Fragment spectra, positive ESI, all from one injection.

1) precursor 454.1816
143.0291 Th, 5
191.9508 Th, 5
192.0277 Th, 5 (C9H6NO4+)
192.1409 Th, 6
251.1056 Th, 12 (C17H15O2+)
276.1226 Th, 5 (C15H18NO4+ (C5H10N2O5 lost))
292.1276 Th, 7 (C14H18N3O4+ (C6H10O5 lost))
316.1284 Th, 100 (C16H18N3O4+ (C4H10O5 lost))
334.1394 Th, 8 (C16H20N3O5+ (C4H8O4 lost))
341.1103 Th, 5
341.3203 Th, 4
341.3631 Th, 15
343.1943 Th, 5
358.1386 Th, 18 (C18H20N3O5+ (C2H8O4 lost))
370.1381 Th, 5 (C19H20N3O5+ (CH8O4 lost))
400.1464 Th, 4
418.1599 Th, 34 (C20H24N3O7+ (2 H2O lost))
419.1467 Th, 5
436.1698 Th, 16 (C20H26N3O8+ (H2O lost))
437.1533 Th, 10 (C20H25N2O9+ (NH3 lost))
What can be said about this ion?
C20H28N3O9+; most likely C20H27N3O9 as [M+H]+. No structure assigned. (p = 0.71). RT 1.6 min.

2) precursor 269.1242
110.0709 Th, 22 (C5H8N3+ (C6H9NO4 lost))
156.0763 Th, 100 (C6H10N3O2+ (C5H7NO2 lost))
223.1185 Th, 32 (C10H15N4O2+ (CH2O2 lost))
250.9348 Th, 16
251.1132 Th, 51 (C11H15N4O3+ (H2O lost))
Identity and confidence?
C11H17N4O4+; most likely C11H16N4O4 as [M+H]+. No structure assigned. (p = 0.98). RT 1.0 min.
Ranked candidates for C11H16N4O4 [M+H]+: Hydroxyprolyl-Histidine, O=C(O)C(Cc1cnc[nH]1)NC(=O)C1CC(O)CN1: 6%; N-Acetyl-L-carnosine, CC(=O)NCCC(=O)NC(Cc1cnc[nH]1)C(=O)O: 4%; none of these: 90%

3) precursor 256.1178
69.0984 Th, 8
69.1022 Th, 13
70.9210 Th, 9
85.0280 Th, 74 (C4H5O2+ (C8H13NO3 lost))
92.0147 Th, 14
92.0227 Th, 13
92.0401 Th, 9
92.0499 Th, 10 (C6H6N+ (C6H12O5 lost))
92.0558 Th, 12
92.0666 Th, 8
92.0782 Th, 11
92.1044 Th, 8
92.1233 Th, 9
143.0267 Th, 10
191.9674 Th, 10
192.0197 Th, 15
192.0817 Th, 8
192.0952 Th, 9
192.1190 Th, 10
192.1399 Th, 10
192.2167 Th, 11
197.0439 Th, 100 (C9H9O5+ (C3H9N lost))
Annotation?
Composition C12H18NO5+; not identified further. (p = 0.92). RT 2.1 min.

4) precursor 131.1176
53.8967 Th, 8
53.9003 Th, 8
53.9085 Th, 6
53.9118 Th, 6
69.0987 Th, 7
69.1025 Th, 12
70.9209 Th, 7
91.9909 Th, 6
92.0148 Th, 9
92.0184 Th, 10
92.0282 Th, 6
92.0331 Th, 7
92.0485 Th, 9
92.0658 Th, 8
92.0750 Th, 7
92.0834 Th, 6
92.0917 Th, 6
92.1009 Th, 6
92.1104 Th, 7
102.0371 Th, 7
103.0539 Th, 13
114.0908 Th, 100 (C6H12NO+ (NH3 lost))
What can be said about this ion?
C6H15N2O+; most likely C6H14N2O as [M+H]+. No structure assigned. (p = 0.90). RT 4.4 min.

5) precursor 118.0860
51.9044 Th, 7
53.8927 Th, 11
53.8964 Th, 12
53.8978 Th, 13
53.9043 Th, 8
53.9086 Th, 14
53.9192 Th, 10
53.9212 Th, 10
53.9274 Th, 7
58.0647 Th, 100 (C3H8N+ (C2H4O2 lost))
70.9211 Th, 8
74.0055 Th, 32
74.0595 Th, 25 (C3H8NO+ (C2H4O lost))
92.0162 Th, 21
92.0435 Th, 14
92.0487 Th, 12
92.0621 Th, 12
92.0887 Th, 11
92.1008 Th, 13
92.1186 Th, 8
102.0545 Th, 58 (C4H8NO2+ (CH4 lost))
103.0622 Th, 18
Which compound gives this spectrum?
Composition C5H12NO2+; not identified further. (p = 0.97). RT 1.0 min.

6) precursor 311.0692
92.0281 Th, 6
92.0408 Th, 6
92.1292 Th, 4
130.0496 Th, 10 (C5H8NO3+ (C8H7NO2S lost))
150.0542 Th, 5 (C8H8NO2+ (C5H7NO3S lost))
162.0216 Th, 74 (C5H8NO3S+ (C8H7NO2 lost))
173.0634 Th, 4
180.0112 Th, 8 (C8H6NO2S+ (C5H9NO3 lost))
191.9892 Th, 5
192.0191 Th, 4
206.0263 Th, 17 (C10H8NO2S+ (C3H7NO3 lost))
223.0533 Th, 5 (C10H11N2O2S+ (C3H4O3 lost))
234.0207 Th, 6 (C11H8NO3S+ (C2H7NO2 lost))
251.0478 Th, 9 (C11H11N2O3S+ (C2H4O2 lost))
265.0630 Th, 8 (C12H13N2O3S+ (CH2O2 lost))
269.0584 Th, 65 (C11H13N2O4S+ (C2H2O lost))
293.0585 Th, 100 (C13H13N2O4S+ (H2O lost))
294.0428 Th, 15 (C13H12NO5S+ (NH3 lost))
Annotation?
C13H15N2O5S+; most likely C13H14N2O5S as [M+H]+. No structure assigned. (p = 0.90). RT 4.4 min.

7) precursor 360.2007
153.0907 Th, 17 (C9H13O2+)
199.0959 Th, 8 (C10H15O4+ (C7H15NO3 lost))
237.1118 Th, 11
255.1223 Th, 48 (C13H19O5+ (C4H11NO2 lost))
314.1957 Th, 100 (C16H28NO5+ (CH2O2 lost))
342.1906 Th, 9 (C17H28NO6+ (H2O lost))
Identity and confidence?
C17H30NO7+; most likely C17H29NO7 as [M+H]+. No structure assigned. (p = 0.72). RT 4.2 min.

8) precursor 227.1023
53.8923 Th, 6
53.8996 Th, 4
53.9036 Th, 4
69.1023 Th, 5
70.0647 Th, 7 (C4H8N+ (C6H7NO4 lost))
91.9981 Th, 4 (CH2NO4+ (C9H13N lost))
92.0219 Th, 6
92.0350 Th, 7 (C2H6NO3+ (C8H9NO lost))
92.0733 Th, 5
116.0701 Th, 43 (C5H10NO2+ (C5H5NO2 lost))
143.0331 Th, 5
181.0965 Th, 22 (C9H13N2O2+ (CH2O2 lost))
191.7677 Th, 5
191.9715 Th, 4
192.0542 Th, 5
192.1619 Th, 4
209.0915 Th, 100 (C10H13N2O3+ (H2O lost))
What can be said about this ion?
C10H15N2O4+; most likely C10H14N2O4 as [M+H]+. No structure assigned. (p = 0.92). RT 2.3 min.

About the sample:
Organism: Homo sapiens
Acquired on: LTQ Orbitrap
Method: positive ionization, DDA, LTQ Orbitrap
Time: 240 min
Treatment: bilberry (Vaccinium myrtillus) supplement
Material: urine
Title: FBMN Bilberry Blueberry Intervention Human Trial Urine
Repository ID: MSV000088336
